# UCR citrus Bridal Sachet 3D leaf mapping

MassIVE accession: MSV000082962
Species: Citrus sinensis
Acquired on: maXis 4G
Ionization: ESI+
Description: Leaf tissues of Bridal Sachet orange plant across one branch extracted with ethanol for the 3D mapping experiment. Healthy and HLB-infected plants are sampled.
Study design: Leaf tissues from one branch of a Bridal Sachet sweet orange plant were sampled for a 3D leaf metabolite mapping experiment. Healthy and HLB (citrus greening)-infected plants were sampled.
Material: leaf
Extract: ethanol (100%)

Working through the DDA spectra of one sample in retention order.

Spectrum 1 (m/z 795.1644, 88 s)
**abundant, >33%** 177.0545 [C10H9O3+], 409.0753
**less abundant, 8-33%** 145.0280 [C9H5O2+], 149.0609, 178.0571, 199.0362 [C10H8NaO3+], 233.0270, 410.0816
**low abundance, <8%** 117.0322, 179.0589, 259.1096, 260.1245, 404.9868, 406.1655
Interpretation: Ion formula C32H36NaO22+; adduct and structure open.

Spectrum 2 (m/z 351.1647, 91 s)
**abundant, >33%** 177.0540 [C10H9O3+], 351.1645 [C16H23N4O5+ precursor]
**less abundant, 8-33%** 145.0290 [C9H5O2+], 175.1186 [C6H15N4O2+]
**low abundance, <8%** 112.0877, 117.0311, 141.0197, 141.1313, 149.0613, 158.0914 [C6H12N3O2+], 178.0541, 204.0812 [C15H10N+], 229.0654, 305.1113 [C15H17N2O5+]
Interpretation: Likely formula C16H22N4O5 ([M+H]+, ion C16H23N4O5+).
Structure candidates for C16H22N4O5 [M+H]+, most likely first: COc1cc(C=CC(=O)NC(CCCNC(=N)N)C(=O)O)ccc1O (in silico): 0.20; COc1ccc(C=CC(=O)NC(CCCN=C(N)N)C(=O)O)cc1O: 0.06; something else: 0.74

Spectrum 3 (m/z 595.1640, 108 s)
**abundant, >33%** 577.1559 [C27H29O14+], 595.1660 [C27H31O15+ precursor]
**less abundant, 8-33%** 295.0551, 325.0695 [C18H13O6+], 337.0691 [C19H13O6+], 379.0805, 391.0802, 427.1026, 439.0996, 457.1109 [C23H21O10+], 475.1194 [C23H23O11+], 541.1336 [C27H25O12+], 559.1415 [C27H27O13+], 578.1526
Interpretation: Putatively Vicenin 2 (C27H30O15, [M+H]+): O=c1cc(-c2ccc(O)cc2)oc2c(C3OC(CO)C(O)C(O)C3O)c(O)c(C3OC(CO)C(O)C(O)C3O)c(O)c12. (Flavonoids)

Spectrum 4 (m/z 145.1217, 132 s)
**abundant, >33%** 109.1001 [C8H13+]
**less abundant, 8-33%** 110.1050, 127.1120 [C8H15O+], 145.1239
**low abundance, <8%** 128.1184
Interpretation: Likely formula C8H16O2 ([M+H]+, ion C8H17O2+).
Structure candidates for C8H16O2 [M+H]+, most likely first: Tetrahydro-2,5-dimethyl-2H-pyranmethanol, CC1CCC(C)(CO)OC1: 0.13; something else: 0.87

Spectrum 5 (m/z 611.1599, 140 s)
**abundant, >33%** 303.0482 [C15H11O7+]
**less abundant, 8-33%** 229.0382, 299.0487, 304.0540, 465.1015 [C21H21O12+], 466.1115
**low abundance, <8%** 136.0163, 202.0560, 298.1454, 301.0746 [C9H17O11+], 417.2053, 426.1458, 489.1777 [C25H29O10+], 529.0660
Interpretation: Ion formula C27H31O16+; adduct and structure open.

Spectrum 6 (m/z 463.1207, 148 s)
**abundant, >33%** 463.1216 [C22H23O11+ precursor]
**less abundant, 8-33%** 313.0665 [C17H13O6+], 343.0781 [C18H15O7+], 427.0988 [C22H19O9+], 445.1097 [C22H21O10+]
**low abundance, <8%** 311.1493, 314.0814, 328.0549, 367.0781 [C20H15O7+], 373.0915 [C19H17O8+], 397.0924 [C21H17O8+], 409.0945, 423.0867 [C19H19O11+], 446.1125
Interpretation: Ion formula C22H23O11+; adduct and structure open.

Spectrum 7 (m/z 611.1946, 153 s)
**abundant, >33%** 303.0851 [C16H15O6+]
**less abundant, 8-33%** 129.0524, 147.0644 [C6H11O4+], 153.0173 [C7H5O4+], 177.0546 [C10H9O3+], 304.0898, 431.1316 [C22H23O9+], 449.1405 [C22H25O10+], 465.1379 [C22H25O11+]
**low abundance, <8%** 85.0279 [C4H5O2+], 301.0707, 345.0951 [C18H17O7+], 413.1227 [C22H21O8+], 466.1398
Interpretation: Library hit: Hesperidin; C28H34O15; [M+H]+; COc1ccc(C2CC(=O)c3c(O)cc(OC4OC(COC5OC(C)C(O)C(O)C5O)C(O)C(O)C4O)cc3O2)cc1O. Alternative with the same formula: 7-[(2-O-alpha-L-Rhamnopyranosyl-beta-D-glucopyranosyl)oxy]-4',5-dihydroxy-3'-methoxyflavanone (COc1cc(C2CC(=O)c3c(O)cc(OC4OC(CO)C(O)C(O)C4OC4OC(C)C(O)C(O)C4O)cc3O2)ccc1O). Belongs to Flavonoids.

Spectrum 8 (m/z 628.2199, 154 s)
**abundant, >33%** 303.0864 [C16H15O6+], 317.0659 [C16H13O7+]
**less abundant, 8-33%** 153.0187 [C7H5O4+], 177.0542 [C10H9O3+], 304.0916, 318.0695, 449.1511, 465.1368 [C22H25O11+], 476.1038 [C18H22NO14+]
**low abundance, <8%** 85.0295 [C4H5O2+], 331.0978, 477.1252, 479.1142 [C22H23O12+], 611.1993 [C28H35O15+]
Interpretation: Hesperidin, COc1ccc(C2CC(=O)c3c(O)cc(OC4OC(COC5OC(C)C(O)C(O)C5O)C(O)C(O)C4O)cc3O2)cc1O or a close isomer (C28H34O15, [M+NH4]+).
Structure candidates for C28H34O15 [M+NH4]+, most likely first: Hesperidin, COc1ccc(C2CC(=O)c3c(O)cc(OC4OC(COC5OC(C)C(O)C(O)C5O)C(O)C(O)C4O)cc3O2)cc1O: 0.44; Neohesperidin, COc1ccc(C2CC(=O)c3c(O)cc(OC4OC(CO)C(O)C(O)C4OC4OC(C)C(O)C(O)C4O)cc3O2)cc1O: 0.15; COc1ccc(C2CC(=O)c3c(O)cc(OC4OC(CO)C(OC5OC(C)C(O)C(O)C5O)C(O)C4O)cc3O2)cc1O: 0.03; something else: 0.38

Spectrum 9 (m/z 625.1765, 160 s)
**abundant, >33%** 317.0651 [C16H13O7+]
**less abundant, 8-33%** 303.0898 [C9H19O11+], 479.1176 [C22H23O12+]
**low abundance, <8%** 85.0275 [C4H5O2+], 153.0200, 177.0536 [C10H9O3+], 274.0475, 301.0766 [C9H17O11+], 302.0428, 318.0673, 359.0437 [C10H15O14+], 431.1252, 465.1442, 622.0442
Interpretation: Ion formula C28H33O16+; adduct and structure open.

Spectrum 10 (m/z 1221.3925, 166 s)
**abundant, >33%** 303.0865 [C16H15O6+]
**less abundant, 8-33%** 301.0705 [C16H13O6+], 304.0887, 449.1440 [C22H25O10+], 465.1395, 611.1970
**low abundance, <8%** 153.0177 [C7H5O4+], 177.0547 [C10H9O3+], 263.0546 [C13H11O6+], 345.0952 [C18H17O7+], 413.1216 [C22H21O8+], 431.1340, 609.1833, 612.1987
Interpretation: Ion formula C56H69O30+; adduct and structure open. Class: Flavonoids.
Structure candidates for C28H34O15 [2M+H]+, most likely first: Hesperidin, COc1ccc(C2CC(=O)c3c(O)cc(OC4OC(COC5OC(C)C(O)C(O)C5O)C(O)C(O)C4O)cc3O2)cc1O: 0.30; Neohesperidin, COc1ccc(C2CC(=O)c3c(O)cc(OC4OC(CO)C(O)C(O)C4OC4OC(C)C(O)C(O)C4O)cc3O2)cc1O: 0.15; Clematin, COc1cc(C2CC(=O)c3c(O)cc(OC4OC(COC5OC(C)C(O)C(O)C5O)C(O)C(O)C4O)cc3O2)ccc1O: 0.04; something else: 0.51

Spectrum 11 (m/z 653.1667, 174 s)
**abundant, >33%** 347.0750 [C17H15O8+]
**less abundant, 8-33%** 127.0376 [C6H7O3+], 145.0482 [C6H9O4+], 332.0518, 348.0798
**low abundance, <8%** 99.0432 [C5H7O2+], 103.0402, 177.1087, 178.0533, 205.1171, 279.0951, 307.1013 [C12H19O9+], 333.0527, 346.1424
Interpretation: Ion formula C29H33O17+; adduct and structure open.

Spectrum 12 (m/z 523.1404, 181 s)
**abundant, >33%** 207.0639 [C11H11O4+]
**less abundant, 8-33%** 175.0373 [C10H7O3+], 369.1137 [C17H21O9+]
**low abundance, <8%** 107.0858, 119.0496 [C8H7O+], 120.0573, 133.0330, 177.0566, 208.0692, 209.0698, 233.0737, 329.0266, 351.0844, 352.1013
Interpretation: Likely formula C24H26O13 ([M+H]+, ion C24H27O13+). Class: Organooxygen compounds.

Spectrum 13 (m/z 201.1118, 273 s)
**abundant, >33%** 141.0909 [C8H13O2+], 169.0837 [C9H13O3+], 187.0952 [C9H15O4+]
**less abundant, 8-33%** 81.0693 [C6H9+], 109.0629 [C7H9O+]
**low abundance, <8%** 95.0456, 123.0467, 137.0560, 155.0674, 167.0301, 170.0898, 182.1225, 192.0933, 201.1118 [C10H17O4+ precursor]
Interpretation: Likely formula C10H16O4 ([M+H]+, ion C10H17O4+).
Structure candidates for C10H16O4 [M+H]+, most likely first: dimethyl cyclohexanedicarboxylate, COC(=O)C1CCC(C(=O)OC)CC1: 0.21; dimethyl cyclohexane-1,1-dicarboxylate, COC(=O)C1(C(=O)OC)CCCCC1: 0.08; dimethyl (1R,2R)-cyclohexane-1,2-dicarboxylate, COC(=O)C1CCCCC1C(=O)OC: 0.04; dimethyl 3-methylcyclopentane-1,1-dicarboxylate, COC(=O)C1(C(=O)OC)CCC(C)C1: 0.04; something else: 0.63

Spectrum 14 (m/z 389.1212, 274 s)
**abundant, >33%** 359.0737 [C18H15O8+], 389.1230 [C20H21O8+ precursor]
**less abundant, 8-33%** 183.0309, 341.0629 [C18H13O7+], 344.0510, 360.0790, 374.1010
**low abundance, <8%** 225.0532 [C14H9O3+], 245.0448 [C13H9O5+], 263.0504, 316.0523, 343.0724, 361.0793, 375.1061
Interpretation: Likely formula C20H20O8 ([M+H]+, ion C20H21O8+). Class: Flavonoids.

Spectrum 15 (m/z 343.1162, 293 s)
**abundant, >33%** 313.0693 [C17H13O6+], 343.1158 [C19H19O6+ precursor]
**less abundant, 8-33%** 284.0683, 285.0735 [C16H13O5+], 314.0716, 328.0909, 330.0721
**low abundance, <8%** 133.0615, 181.0116 [C8H5O5+], 199.0207, 269.0496, 312.0607, 315.0518, 331.0803
Interpretation: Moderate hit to 6-Demethoxytangeretin, COc1ccc(-c2cc(=O)c3c(OC)cc(OC)c(OC)c3o2)cc1; C19H18O6 as [M+H]+. The formula is firmer than the structure. Compound class: Flavonoids.

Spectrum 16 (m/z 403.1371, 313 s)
**abundant, >33%** 373.0913 [C19H17O8+], 403.1382 [C21H23O8+ precursor]
**low abundance, <8%** 183.0241, 211.0240 [C9H7O6+], 301.0697 [C16H13O6+], 312.0687, 330.0710, 355.0764, 358.0618, 359.0750 [C18H15O8+], 374.0916, 375.1061, 388.1136, 389.1087
Interpretation: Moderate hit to Nobiletin, COc1ccc(-c2cc(=O)c3c(OC)c(OC)c(OC)c(OC)c3o2)cc1OC; C21H22O8 as [M+H]+. The formula is firmer than the structure.

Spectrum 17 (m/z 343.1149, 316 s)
**abundant, >33%** 313.0698 [C17H13O6+], 343.1168 [C19H19O6+ precursor]
**less abundant, 8-33%** 282.0886, 285.0750 [C16H13O5+], 297.0753 [C17H13O5+], 299.0937, 314.0763, 327.0871 [C18H15O6+], 328.0904
**low abundance, <8%** 281.0799 [C17H13O4+], 309.0751 [C18H13O5+], 310.0854, 311.0569, 311.0882 [C18H15O5+]
Interpretation: Tentative: Scutellarein tetramethyl ether (C19H18O6, [M+H]+), COc1ccc(-c2cc(=O)c3c(OC)c(OC)c(OC)cc3o2)cc1, or a close isomer.

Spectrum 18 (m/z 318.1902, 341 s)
**abundant, >33%** 135.0798 [C9H11O+], 163.0749 [C10H11O2+], 181.1216 [C11H17O2+], 241.1426 [C13H21O4+], 269.1380 [C14H21O5+]
**less abundant, 8-33%** 107.0853 [C8H11+], 136.0826, 167.1073 [C10H15O2+], 182.1230, 195.1002, 209.1169 [C12H17O3+], 270.1403
**low abundance, <8%** 191.1096, 242.1510
Interpretation: Likely formula C15H24O6 ([M+NH4]+, ion C15H28NO6+).

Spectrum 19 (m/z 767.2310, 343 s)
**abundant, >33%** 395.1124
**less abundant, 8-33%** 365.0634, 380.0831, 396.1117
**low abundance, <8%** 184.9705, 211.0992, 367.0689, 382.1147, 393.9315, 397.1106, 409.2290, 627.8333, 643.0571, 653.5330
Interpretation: Ion formula C40H40NaO14+; adduct and structure open. Class: Flavonoids.

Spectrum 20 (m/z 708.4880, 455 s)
**abundant, >33%** 708.4877 [C36H70NO12+ precursor]
**less abundant, 8-33%** 89.0583 [C4H9O2+], 133.0853 [C6H13O3+], 233.1890 [C16H25O+], 277.2156 [C18H29O2+], 691.4638 [C36H67O12+]
**low abundance, <8%** 87.0437 [C4H7O2+], 121.0633 [C8H9O+], 134.0896, 147.0791 [C10H11O+], 165.0888 [C10H13O2+], 177.1120 [C8H17O4+], 278.2150, 692.4622
Interpretation: Likely formula C36H66O12 ([M+NH4]+, ion C36H70NO12+).
Structure candidates for C36H66O12 [M+NH4]+, most likely first: Octoxynol-11, CC(C)(C)CC(C)(C)c1ccc(OCCOCCOCCOCCOCCOCCOCCOCCOCCOCCOCCO)cc1: 0.51; CCCCCCCCc1ccc(OCCOCCOCCOCCOCCOCCOCCOCCOCCOCCOCCO)cc1: 0.11; something else: 0.38

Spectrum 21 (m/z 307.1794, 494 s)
**abundant, >33%** 161.1318 [C12H17+], 307.1797 [C20H23N2O+ precursor]
**low abundance, <8%** 131.0846 [C10H11+], 146.1089, 147.0545 [C8H7N2O+], 162.1359
Interpretation: Ion formula C20H23N2O+; adduct and structure open.

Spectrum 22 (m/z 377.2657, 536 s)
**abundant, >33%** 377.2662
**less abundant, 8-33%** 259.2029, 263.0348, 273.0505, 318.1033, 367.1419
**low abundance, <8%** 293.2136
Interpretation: Unassigned.

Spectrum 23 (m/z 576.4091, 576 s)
**abundant, >33%** 576.4113 [C30H58NO9+ precursor]
**less abundant, 8-33%** 89.0598 [C4H9O2+], 233.1898 [C16H25O+], 277.2167 [C18H29O2+], 559.3828 [C30H55O9+], 560.3818 [C29H54NO9+]
**low abundance, <8%** 121.0637 [C8H9O+], 133.0867 [C6H13O3+], 147.0816, 165.0881, 177.1035, 209.1157 [C12H17O3+], 234.1943, 447.2487
Interpretation: Ion formula C30H58NO9+; adduct and structure open. Class: Benzene and substituted derivatives.

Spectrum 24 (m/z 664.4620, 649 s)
**abundant, >33%** 664.4627 [C34H66NO11+ precursor]
**less abundant, 8-33%** 89.0583 [C4H9O2+], 133.0843 [C6H13O3+], 647.4343 [C34H63O11+]
**low abundance, <8%** 87.0438 [C4H7O2+], 147.0800 [C10H11O+], 165.0938, 177.1105 [C8H17O4+], 233.1904 [C16H25O+], 277.2177 [C18H29O2+], 278.2221, 321.2455, 607.3898, 648.4380
Interpretation: Likely formula C34H62O11 ([M+NH4]+, ion C34H66NO11+). Class: Benzene and substituted derivatives.
Structure candidates for C34H62O11 [M+NH4]+, most likely first: Oxtoxynol-10, CC(C)(C)CC(C)(C)c1ccc(OCCOCCOCCOCCOCCOCCOCCOCCOCCOCCO)cc1: 0.58; CCCCCCCCc1ccc(OCCOCCOCCOCCOCCOCCOCCOCCOCCOCCO)cc1: 0.06; CCCCCC(C)(C)c1ccc(OCCOCCOCCOCCOCCOCCOCCOCCOCCOCCO)cc1: 0.04; CC(C)(C)c1ccc(OCCOCCOCCOCCOCCOCCOCCOCCOCCOCCO)c(C(C)(C)C)c1: 0.03; something else: 0.29

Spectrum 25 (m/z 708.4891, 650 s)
**abundant, >33%** 708.4908 [C36H70NO12+ precursor]
**less abundant, 8-33%** 89.0589 [C4H9O2+], 133.0853 [C6H13O3+], 233.1898 [C16H25O+], 277.2153 [C18H29O2+], 691.4709
**low abundance, <8%** 121.0647 [C8H9O+], 149.0989, 165.0878, 177.1079, 209.1188, 259.2045 [C18H27O+], 692.4704, 693.4653
Interpretation: Ion formula C36H70NO12+; adduct and structure open.

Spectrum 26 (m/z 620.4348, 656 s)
**abundant, >33%** 620.4357 [C32H62NO10+ precursor]
**less abundant, 8-33%** 133.0854 [C6H13O3+], 233.1895 [C16H25O+], 277.2164 [C18H29O2+], 603.4106 [C32H59O10+]
**low abundance, <8%** 89.0573, 121.0621, 147.0786 [C10H11O+], 150.0698, 165.0928, 175.1092, 177.1129 [C8H17O4+], 604.4076 [C31H58NO10+], 605.4177
Interpretation: Ion formula C32H62NO10+; adduct and structure open.

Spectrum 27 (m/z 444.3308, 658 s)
**abundant, >33%** 315.1808 [C16H27O6+], 427.3072 [C24H43O6+], 444.3308 [C24H46NO6+ precursor]
**less abundant, 8-33%** 89.0576, 121.0648 [C8H9O+], 133.0868, 165.0899 [C10H13O2+], 209.1192, 227.1205, 233.1886 [C16H25O+], 277.2142, 428.3101
**low abundance, <8%** 91.0527 [C7H7+], 177.1130
Interpretation: Ion formula C24H46NO6+; adduct and structure open.

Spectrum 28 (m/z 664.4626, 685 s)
**abundant, >33%** 664.4628 [C34H66NO11+ precursor]
**less abundant, 8-33%** 89.0580 [C4H9O2+], 133.0855 [C6H13O3+], 233.1913 [C16H25O+], 277.2153 [C18H29O2+], 647.4362 [C34H63O11+], 648.4407
**low abundance, <8%** 121.0641 [C8H9O+], 165.0916 [C10H13O2+], 175.0965 [C8H15O4+], 177.1144, 211.1345, 234.1921, 259.2040 [C18H27O+]
Interpretation: Ion formula C34H66NO11+; adduct and structure open. Class: Benzene and substituted derivatives.

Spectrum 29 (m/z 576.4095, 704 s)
**abundant, >33%** 576.4095 [C30H58NO9+ precursor]
**less abundant, 8-33%** 89.0587 [C4H9O2+], 133.0849 [C6H13O3+], 233.1892 [C16H25O+], 277.2169 [C18H29O2+], 559.3829 [C30H55O9+]
**low abundance, <8%** 121.0623, 147.0822, 165.0902 [C10H13O2+], 177.1130 [C8H17O4+], 221.1387 [C10H21O5+], 234.1933, 447.2603 [C22H39O9+], 560.3826 [C29H54NO9+]
Interpretation: Ion formula C30H58NO9+; adduct and structure open. Class: Benzene and substituted derivatives.

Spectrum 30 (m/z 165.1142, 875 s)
**abundant, >33%** 165.1138 [C8H13N4+ precursor]
**less abundant, 8-33%** 107.0587 [C6H7N2+], 124.0874 [C6H10N3+], 148.0879 [C8H10N3+]
**low abundance, <8%** 83.0596 [C4H7N2+], 106.0674, 107.9657, 108.0617, 121.9633, 125.0875, 149.0891
Interpretation: Ion formula C8H13N4+; adduct and structure open.
